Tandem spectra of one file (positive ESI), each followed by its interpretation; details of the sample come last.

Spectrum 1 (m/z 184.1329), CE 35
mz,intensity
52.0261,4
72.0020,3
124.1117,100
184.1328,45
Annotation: The ion is C10H18NO2+. (p = 0.99). Retention time: 6.7 min.
Assigned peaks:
- 184.1328 = precursor
- 124.1117 = C8H14N+ (loss of C2H4O2)

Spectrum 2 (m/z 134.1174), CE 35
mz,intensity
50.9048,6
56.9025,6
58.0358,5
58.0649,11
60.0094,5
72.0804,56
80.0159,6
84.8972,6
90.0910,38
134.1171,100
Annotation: The ion is C6H16NO2+. (p = 1.00). Retention time: 6.7 min.
Assigned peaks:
- 134.1171 = precursor
- 90.0910 = C4H12NO+ (loss of C2H4O)
- 72.0804 = C4H10N+ (loss of C2H6O2)
- 58.0649 = C3H8N+ (loss of C3H8O2)
Possible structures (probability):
- bis(2-hydroxyethyl)-dimethylazanium, C[N+](C)(CCO)CCO as [M]+: 0.46
- Ethyl diethanolamine, CCN(CCO)CCO as [M+H]+: 0.03
- not listed: 0.51

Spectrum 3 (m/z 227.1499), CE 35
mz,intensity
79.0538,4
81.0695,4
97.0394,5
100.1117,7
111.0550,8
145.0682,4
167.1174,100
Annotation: Best ion formula, uncertain: C10H19N4O2+. (p = 0.83). Retention time: 5.7 min.
Assigned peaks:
- 167.1174 = C9H15N2O+ (loss of CH4N2O)
- 111.0550 = C5H7N2O+ (loss of C5H12N2O)
- 100.1117 = C6H14N+ (loss of C4H5N3O2)
- 97.0394 = C4H5N2O+ (loss of C6H14N2O)
- 81.0695 = C6H9+ (loss of C4H10N4O2)

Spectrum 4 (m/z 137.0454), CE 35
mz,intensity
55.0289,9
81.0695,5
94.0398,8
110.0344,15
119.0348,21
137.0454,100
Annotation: C5H5N4O+; most likely C5H4N4O as [M+H]+. No structure assigned. (p = 0.90). Retention time: 5.8 min.
Assigned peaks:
- 137.0454 = precursor
- 119.0348 = C5H3N4+ (loss of H2O)
- 110.0344 = C4H4N3O+ (loss of HCN)
- 94.0398 = C4H4N3+ (loss of HNCO)
- 55.0289 = C2H3N2+ (loss of C3H2N2O)
Possible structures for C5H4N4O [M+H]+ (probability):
- Hypoxanthine, Oc1ncnc2nc[nH]c12: 0.41
- Allopurinol, Oc1ncnc2n[nH]cc12: 0.16
- not listed: 0.43

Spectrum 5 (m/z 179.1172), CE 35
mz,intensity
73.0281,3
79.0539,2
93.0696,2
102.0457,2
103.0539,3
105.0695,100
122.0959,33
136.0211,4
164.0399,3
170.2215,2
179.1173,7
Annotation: The ion is C10H15N2O+. (p = 1.00). Retention time: 5.1 min.
Assigned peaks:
- 179.1173 = precursor
- 122.0959 = C8H12N+ (loss of C2H3NO)
- 105.0695 = C8H9+ (loss of C2H6N2O)

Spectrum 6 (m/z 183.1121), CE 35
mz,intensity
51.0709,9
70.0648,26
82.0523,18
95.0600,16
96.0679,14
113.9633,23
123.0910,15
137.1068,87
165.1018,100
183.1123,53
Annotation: C9H15N2O2+; most likely C9H14N2O2 as [M+H]+. No structure assigned. (p = 0.97). Retention time: 4.9 min.
Assigned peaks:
- 183.1123 = precursor
- 165.1018 = C9H13N2O+ (loss of H2O)
- 137.1068 = C8H13N2+ (loss of CH2O2)
- 123.0910 = C7H11N2+ (loss of C2H4O2)
- 95.0600 = C5H7N2+ (loss of C4H8O2)
- 70.0648 = C4H8N+ (loss of C5H7NO2)
Possible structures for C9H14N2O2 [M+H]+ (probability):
- 6-(1H-imidazol-5-yl)hexanoic acid, O=C(O)CCCCCc1cnc[nH]1: 0.17
- not listed: 0.83

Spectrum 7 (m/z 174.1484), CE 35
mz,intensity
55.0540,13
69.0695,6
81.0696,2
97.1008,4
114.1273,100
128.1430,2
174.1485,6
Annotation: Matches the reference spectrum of Imagabalin. Formula C9H19NO2, ion [M+H]+, structure CCCC(C)CC(N)CC(=O)O. Retention time: 4.8 min.
Assigned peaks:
- 174.1485 = precursor
- 114.1273 = C7H16N+ from *C(N)CC(C)CCC
- 97.1008 = C7H13+ (loss of C2H7NO2)
- 81.0696 = C6H9+ (loss of C3H11NO2)
- 69.0695 = C5H9+ (loss of C4H11NO2)
- 55.0540 = C4H7+ (loss of C5H13NO2)

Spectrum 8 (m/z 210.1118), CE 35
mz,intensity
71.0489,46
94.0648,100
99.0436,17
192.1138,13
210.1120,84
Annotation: The ion is C11H16NO3+. (p = 0.98). Retention time: 6.4 min.
Assigned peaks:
- 210.1120 = precursor
- 99.0436 = C5H7O2+ (loss of C6H9NO)
- 94.0648 = C6H8N+ (loss of C5H8O3)
- 71.0489 = C4H7O+ (loss of C7H9NO2)

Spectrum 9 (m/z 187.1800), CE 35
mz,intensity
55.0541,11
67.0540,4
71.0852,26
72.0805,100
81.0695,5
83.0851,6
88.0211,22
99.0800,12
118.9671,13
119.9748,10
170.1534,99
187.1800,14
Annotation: C10H23N2O+; most likely C10H22N2O as [M+H]+. No structure assigned. (p = 0.99). Retention time: 4.8 min.
Assigned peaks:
- 187.1800 = precursor
- 170.1534 = C10H20NO+ (loss of NH3)
- 99.0800 = C6H11O+ (loss of C4H12N2)
- 83.0851 = C6H11+ (loss of C4H12N2O)
- 81.0695 = C6H9+ (loss of C4H14N2O)
- 72.0805 = C4H10N+ (loss of C6H13NO)
- 71.0852 = C5H11+ (loss of C5H12N2O)
- 67.0540 = C5H7+ (loss of C5H16N2O)
- 55.0541 = C4H7+ (loss of C6H16N2O)

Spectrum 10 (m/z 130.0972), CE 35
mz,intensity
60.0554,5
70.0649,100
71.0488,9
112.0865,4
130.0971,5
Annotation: C5H12N3O+; most likely C5H11N3O as [M+H]+. No structure assigned. (p = 0.88). Retention time: 6.2 min.
Assigned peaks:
- 130.0971 = precursor
- 71.0488 = C4H7O+ (loss of CH5N3)
- 70.0649 = C4H8N+ (loss of CH4N2O)
Possible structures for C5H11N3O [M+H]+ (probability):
- 4-guanidinobutanal, N=C(N)NCCCC=O: 0.30
- 2-hydroxypyrrolidine-1-carboximidamide, N=C(N)N1CCCC1O: 0.15
- not listed: 0.55

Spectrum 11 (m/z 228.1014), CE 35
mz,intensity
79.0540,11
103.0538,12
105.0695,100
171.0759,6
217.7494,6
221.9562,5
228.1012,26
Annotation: The ion is C14H14NO2+. (p = 0.99). Retention time: 4.9 min.
Assigned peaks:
- 228.1012 = precursor
- 105.0695 = C8H9+ (loss of C6H5NO2)
- 103.0538 = C8H7+ (loss of C6H7NO2)
- 79.0540 = C6H7+ (loss of C8H7NO2)

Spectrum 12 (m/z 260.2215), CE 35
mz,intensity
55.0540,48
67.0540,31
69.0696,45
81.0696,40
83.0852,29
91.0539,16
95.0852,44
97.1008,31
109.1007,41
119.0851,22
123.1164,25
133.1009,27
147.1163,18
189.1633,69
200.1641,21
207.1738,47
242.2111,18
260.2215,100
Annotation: The ion is C14H30NO3+. (p = 0.99). Retention time: 4.8 min.
Assigned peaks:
- 260.2215 = precursor
- 242.2111 = C14H28NO2+ (loss of H2O)
- 207.1738 = C14H23O+ (loss of 2 H2O + NH3)
- 200.1641 = C11H22NO2+ (loss of C3H8O)
- 189.1633 = C14H21+ (loss of H9NO3)
- 147.1163 = C11H15+ (loss of C3H15NO3)
- 133.1009 = C10H13+ (loss of C4H17NO3)
- 123.1164 = C9H15+ (loss of C5H15NO3)
- 119.0851 = C9H11+ (loss of C5H19NO3)
- 109.1007 = C8H13+ (loss of C6H17NO3)
- 97.1008 = C7H13+ (loss of C7H17NO3)
- 95.0852 = C7H11+ (loss of C7H19NO3)
- 91.0539 = C7H7+ (loss of C7H23NO3)
- 83.0852 = C6H11+ (loss of C8H19NO3)
- 81.0696 = C6H9+ (loss of C8H21NO3)
- 69.0696 = C5H9+ (loss of C9H21NO3)
- 67.0540 = C5H7+ (loss of C9H23NO3)
- 55.0540 = C4H7+

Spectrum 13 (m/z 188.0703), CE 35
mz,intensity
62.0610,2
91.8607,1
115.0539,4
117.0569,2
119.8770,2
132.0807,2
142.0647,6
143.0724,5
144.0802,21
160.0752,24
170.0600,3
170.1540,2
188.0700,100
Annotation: The ion is C11H10NO2+. Likely class: Quinolines and derivatives. (p = 1.00). Retention time: 4.9 min.
Assigned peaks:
- 188.0700 = precursor
- 170.0600 = C11H8NO+ (loss of H2O)
- 160.0752 = C10H10NO+ (loss of CO)
- 144.0802 = C10H10N+ (loss of CO2)
- 143.0724 = C10H9N+•
- 142.0647 = C10H8N+ (loss of CH2O2)
- 132.0807 = C9H10N+ (loss of C2O2)
- 115.0539 = C9H7+ (loss of C2H3NO2)

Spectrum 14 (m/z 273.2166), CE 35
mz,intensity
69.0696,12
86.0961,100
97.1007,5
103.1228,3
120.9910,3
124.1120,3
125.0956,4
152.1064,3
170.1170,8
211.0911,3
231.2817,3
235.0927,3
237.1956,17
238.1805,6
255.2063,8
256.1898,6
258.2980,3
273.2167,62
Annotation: C14H29N2O3+; most likely C14H28N2O3 as [M+H]+. No structure assigned. (p = 0.97). Retention time: 6.3 min.
Assigned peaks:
- 273.2167 = precursor
- 256.1898 = C14H26NO3+ (loss of NH3)
- 255.2063 = C14H27N2O2+ (loss of H2O)
- 237.1956 = C14H25N2O+ (loss of 2 H2O)
- 170.1170 = C9H16NO2+ (loss of C5H13NO)
- 97.1007 = C7H13+ (loss of C7H16N2O3)
- 86.0961 = C5H12N+ (loss of C9H17NO3)
- 69.0696 = C5H9+
Possible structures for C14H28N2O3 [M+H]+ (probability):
- NCCCCCNC(=O)CCCCCCCC(=O)O (in silico): 0.20
- not listed: 0.80

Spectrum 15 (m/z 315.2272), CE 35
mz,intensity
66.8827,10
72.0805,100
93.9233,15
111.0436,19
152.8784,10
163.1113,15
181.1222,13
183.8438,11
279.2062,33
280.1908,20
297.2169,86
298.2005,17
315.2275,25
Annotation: C16H31N2O4+; most likely C16H30N2O4 as [M+H]+. No structure assigned. (p = 0.87). Retention time: 6.1 min.
Assigned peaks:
- 315.2275 = precursor
- 298.2005 = C16H28NO4+ (loss of NH3)
- 297.2169 = C16H29N2O3+ (loss of H2O)
- 279.2062 = C16H27N2O2+ (loss of 2 H2O)
- 181.1222 = C11H17O2+ (loss of C5H14N2O2)
- 163.1113 = C11H15O+ (loss of C5H16N2O3)
- 111.0436 = C6H7O2+
- 72.0805 = C4H10N+
Possible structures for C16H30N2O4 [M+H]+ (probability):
- NCCCCNC(=O)CCC(=O)CCCCCCCC(=O)O (in silico): 0.12
- not listed: 0.88

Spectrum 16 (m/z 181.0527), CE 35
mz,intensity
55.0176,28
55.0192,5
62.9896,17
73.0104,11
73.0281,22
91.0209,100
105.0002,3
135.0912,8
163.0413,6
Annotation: C6H13O4S+; most likely C6H12O4S as [M+H]+. No structure assigned. (p = 0.98). Retention time: 4.8 min.
Assigned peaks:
- 163.0413 = C6H11O3S+ (loss of H2O)
- 91.0209 = C3H7OS+ (loss of C3H6O3)
- 73.0281 = C3H5O2+ (loss of C3H8O2S)
- 73.0104 = C3H5S+ (loss of C3H8O4)
- 62.9896 = CH3OS+ (loss of C5H10O3)
- 55.0176 = C3H3O+ (loss of C3H10O3S)
Possible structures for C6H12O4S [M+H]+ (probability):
- 3-propylsulfonylpropanoic acid, CCCS(=O)(=O)CCC(=O)O: 0.24
- O=C(O)CCS(=O)CCCO (in silico): 0.03
- not listed: 0.73

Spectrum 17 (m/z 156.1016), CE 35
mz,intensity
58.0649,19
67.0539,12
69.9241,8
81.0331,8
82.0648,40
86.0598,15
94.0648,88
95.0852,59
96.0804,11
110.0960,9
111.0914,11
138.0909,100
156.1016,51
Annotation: C8H14NO2+; most likely C8H13NO2 as [M+H]+. No structure assigned. (p = 0.88). Retention time: 5.9 min.
Assigned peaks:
- 156.1016 = precursor
- 138.0909 = C8H12NO+ (loss of H2O)
- 110.0960 = C7H12N+ (loss of CH2O2)
- 96.0804 = C6H10N+ (loss of C2H4O2)
- 95.0852 = C7H11+ (loss of CH3NO2)
- 94.0648 = C6H8N+ (loss of C2H6O2)
- 86.0598 = C4H8NO+ (loss of C4H6O)
- 82.0648 = C5H8N+ (loss of C3H6O2)
- 81.0331 = C5H5O+ (loss of C3H9NO)
- 67.0539 = C5H7+ (loss of C3H7NO2)
- 58.0649 = C3H8N+ (loss of C5H6O2)
Possible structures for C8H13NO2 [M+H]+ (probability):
- 8-hydroxy-7-methyl-2,5,6,7-tetrahydro-1H-pyrrolizin-3-one, CC1CCN2C(=O)CCC12O: 0.05
- 8-azabicyclo[3.2.1]octane-3-carboxylic acid, O=C(O)C1CC2CCC(C1)N2: 0.03
- 8a-hydroxy-1,2,5,6,7,8-hexahydroindolizin-3-one, O=C1CCC2(O)CCCCN12: 0.03
- not listed: 0.89

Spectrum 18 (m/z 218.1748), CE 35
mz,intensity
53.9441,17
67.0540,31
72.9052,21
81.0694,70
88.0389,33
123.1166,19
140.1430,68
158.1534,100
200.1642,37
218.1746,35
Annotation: C11H24NO3+; most likely C11H23NO3 as [M+H]+. No structure assigned. (p = 0.97). Retention time: 5.5 min.
Assigned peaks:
- 218.1746 = precursor
- 200.1642 = C11H22NO2+ (loss of H2O)
- 158.1534 = C9H20NO+ (loss of C2H4O2)
- 140.1430 = C9H18N+ (loss of C2H6O3)
- 123.1166 = C9H15+ (loss of C2H9NO3)
- 88.0389 = C3H6NO2+ (loss of C8H18O)
- 81.0694 = C6H9+ (loss of C5H15NO3)
- 67.0540 = C5H7+ (loss of C6H17NO3)

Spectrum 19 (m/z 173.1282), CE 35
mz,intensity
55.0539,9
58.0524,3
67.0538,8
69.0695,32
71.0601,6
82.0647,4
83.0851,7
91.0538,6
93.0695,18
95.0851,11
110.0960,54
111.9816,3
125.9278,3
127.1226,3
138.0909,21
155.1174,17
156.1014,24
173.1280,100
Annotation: C8H17N2O2+; most likely C8H16N2O2 as [M+H]+. No structure assigned. (p = 0.93). Retention time: 5.3 min.
Assigned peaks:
- 173.1280 = precursor
- 156.1014 = C8H14NO2+ (loss of NH3)
- 155.1174 = C8H15N2O+ (loss of H2O)
- 138.0909 = C8H12NO+ (loss of H2O + NH3)
- 127.1226 = C7H15N2+ (loss of CH2O2)
- 110.0960 = C7H12N+ (loss of CH5NO2)
- 95.0851 = C7H11+ (loss of CH6N2O2)
- 93.0695 = C7H9+ (loss of CH8N2O2)
- 91.0538 = C7H7+ (loss of CH10N2O2)
- 83.0851 = C6H11+ (loss of C2H6N2O2)
- 82.0647 = C5H8N+ (loss of C3H9NO2)
- 71.0601 = C3H7N2+ (loss of C5H10O2)
- 69.0695 = C5H9+ (loss of C3H8N2O2)
- 67.0538 = C5H7+ (loss of C3H10N2O2)
- 55.0539 = C4H7+ (loss of C4H10N2O2)
Possible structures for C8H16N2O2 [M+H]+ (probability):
- 8-amino-8-iminooctanoic acid, N=C(N)CCCCCCC(=O)O: 0.39
- not listed: 0.61

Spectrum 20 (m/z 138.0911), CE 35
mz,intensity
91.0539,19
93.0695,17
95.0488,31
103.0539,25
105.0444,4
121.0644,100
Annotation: The ion is C8H12NO+. May be an in-source fragment. (p = 1.00). Retention time: 5.4 min.
Assigned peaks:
- 121.0644 = C8H9O+ (loss of NH3)
- 103.0539 = C8H7+ (loss of H2O + NH3)
- 95.0488 = C6H7O+ (loss of C2H5N)
- 93.0695 = C7H9+ (loss of CH3NO)
- 91.0539 = C7H7+ (loss of CH5NO)

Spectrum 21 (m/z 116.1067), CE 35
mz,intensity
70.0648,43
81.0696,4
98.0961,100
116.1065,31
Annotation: The ion is C6H14NO+. (p = 1.00). Retention time: 6.0 min.
Assigned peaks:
- 116.1065 = precursor
- 98.0961 = C6H12N+ (loss of H2O)
- 70.0648 = C4H8N+ (loss of C2H6O)

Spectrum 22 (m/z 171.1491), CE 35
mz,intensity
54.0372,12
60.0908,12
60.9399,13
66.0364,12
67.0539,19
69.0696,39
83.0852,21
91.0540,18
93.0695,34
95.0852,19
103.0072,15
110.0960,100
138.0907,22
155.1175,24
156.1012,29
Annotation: The ion is C9H19N2O+. (p = 0.96). Retention time: 5.3 min.
Assigned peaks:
- 155.1175 = C8H15N2O+ (loss of CH4)
- 110.0960 = C7H12N+ (loss of C2H7NO)
- 95.0852 = C7H11+ (loss of C2H8N2O)
- 93.0695 = C7H9+ (loss of C2H10N2O)
- 91.0540 = C7H7+ (loss of C2H12N2O)
- 83.0852 = C6H11+ (loss of C3H8N2O)
- 69.0696 = C5H9+ (loss of C4H10N2O)
- 67.0539 = C5H7+ (loss of C4H12N2O)

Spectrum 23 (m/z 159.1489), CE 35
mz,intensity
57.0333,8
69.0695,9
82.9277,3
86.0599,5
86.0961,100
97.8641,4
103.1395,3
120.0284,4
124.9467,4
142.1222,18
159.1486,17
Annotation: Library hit: C3:0 Cadaverine; C8H18N2O; [M+H]+; C(CCN)CCNC(=O)CC. Retention time: 6.7 min.
Assigned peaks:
- 159.1486 = precursor
- 142.1222 = C8H16NO+ (loss of NH3)
- 86.0961 = C5H12N+ from *CCCCCN
- 86.0599 = C4H8NO+ from *CNC(=O)CC
- 69.0695 = C5H9+ (loss of C3H10N2O)
- 57.0333 = C3H5O+ (loss of C5H14N2)

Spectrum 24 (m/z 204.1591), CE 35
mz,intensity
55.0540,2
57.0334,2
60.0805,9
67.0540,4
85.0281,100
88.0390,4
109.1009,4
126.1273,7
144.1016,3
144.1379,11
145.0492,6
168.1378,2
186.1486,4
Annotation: The ion is C10H22NO3+. (p = 0.99). Retention time: 6.2 min.
Assigned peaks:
- 186.1486 = C10H20NO2+ (loss of H2O)
- 144.1379 = C8H18NO+ (loss of C2H4O2)
- 126.1273 = C8H16N+ (loss of C2H6O3)
- 85.0281 = C4H5O2+ (loss of C6H17NO)
- 67.0540 = C5H7+ (loss of C5H15NO3)
- 60.0805 = C3H10N+ (loss of C7H12O3)

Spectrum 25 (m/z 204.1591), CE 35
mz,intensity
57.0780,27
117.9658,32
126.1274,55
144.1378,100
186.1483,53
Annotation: The ion is C10H22NO3+. (p = 0.99). Retention time: 5.3 min.
Assigned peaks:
- 186.1483 = C10H20NO2+ (loss of H2O)
- 144.1378 = C8H18NO+ (loss of C2H4O2)
- 126.1274 = C8H16N+ (loss of C2H6O3)

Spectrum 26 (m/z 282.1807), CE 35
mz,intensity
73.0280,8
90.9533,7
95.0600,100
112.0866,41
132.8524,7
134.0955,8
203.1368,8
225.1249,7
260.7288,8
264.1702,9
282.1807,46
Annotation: Best ion formula, uncertain: C14H24N3O3+. (p = 0.76). Retention time: 5.8 min.
Assigned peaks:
- 282.1807 = precursor
- 264.1702 = C14H22N3O2+ (loss of H2O)
- 134.0955 = C9H12N+ (loss of C5H12N2O3)
- 112.0866 = C5H10N3+ (loss of C9H14O3)
- 95.0600 = C5H7N2+ (loss of C9H17NO3)
- 73.0280 = C3H5O2+

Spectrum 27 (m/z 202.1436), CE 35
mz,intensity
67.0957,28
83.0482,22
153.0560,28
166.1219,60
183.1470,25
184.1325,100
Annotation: The ion is C10H20NO3+. (p = 0.93). Retention time: 5.0 min.
Assigned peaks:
- 184.1325 = C10H18NO2+ (loss of H2O)
- 166.1219 = C10H16NO+ (loss of 2 H2O)
- 83.0482 = C5H7O+ (loss of C5H13NO2)
Possible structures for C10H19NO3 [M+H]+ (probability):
- 3-(hydroxymethyl)-5-methyl-octahydroindolizine-1,2-diol, CC1CCCC2C(O)C(O)C(CO)N12: 0.42
- 6-ethyl-1,2,3,5,6,7,8,8a-octahydroindolizine-1,2,8-triol, CCC1CC(O)C2C(O)C(O)CN2C1: 0.15
- not listed: 0.43

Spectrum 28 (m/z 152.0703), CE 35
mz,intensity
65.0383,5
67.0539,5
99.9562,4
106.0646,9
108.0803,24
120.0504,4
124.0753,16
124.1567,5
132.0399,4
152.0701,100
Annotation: The ion is C8H10NO2+. Likely class: Pyridines and derivatives. (p = 1.00). Retention time: 5.7 min.
Assigned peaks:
- 152.0701 = precursor
- 124.0753 = C7H10NO+ (loss of CO)
- 108.0803 = C7H10N+ (loss of CO2)
- 106.0646 = C7H8N+ (loss of CH2O2)
- 67.0539 = C5H7+ (loss of C3H3NO2)
- 65.0383 = C5H5+ (loss of C3H5NO2)

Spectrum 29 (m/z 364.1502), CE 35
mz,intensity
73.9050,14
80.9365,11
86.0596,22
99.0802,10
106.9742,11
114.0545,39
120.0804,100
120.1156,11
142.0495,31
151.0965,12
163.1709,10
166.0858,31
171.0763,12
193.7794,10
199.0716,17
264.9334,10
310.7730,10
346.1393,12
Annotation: C17H22N3O6+; most likely C17H21N3O6 as [M+H]+. No structure assigned. (p = 0.92). Retention time: 6.0 min.
Assigned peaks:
- 346.1393 = C17H20N3O5+ (loss of H2O)
- 171.0763 = C7H11N2O3+ (loss of C10H11NO3)
- 166.0858 = C9H12NO2+ (loss of C8H10N2O4)
- 151.0965 = C6H15O4+
- 142.0495 = C6H8NO3+
- 120.0804 = C8H10N+
- 114.0545 = C5H8NO2+
- 99.0802 = C6H11O+
- 86.0596 = C4H8NO+
Possible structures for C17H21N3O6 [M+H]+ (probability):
- O=CN1CC(O)CC1C(=O)NCC(=O)NC(Cc1ccccc1)C(=O)O (in silico): 0.19
- not listed: 0.81

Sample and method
Organism: Homo sapiens
Instrument: Obitrap ID-X Tribrid
Material: tibial bone
Method: HILIC, positive ESI, metabolomics
Time: 872 days post-mortem
Decomposition stage: Skeletonised
Clinical group: deceased body donor
Project: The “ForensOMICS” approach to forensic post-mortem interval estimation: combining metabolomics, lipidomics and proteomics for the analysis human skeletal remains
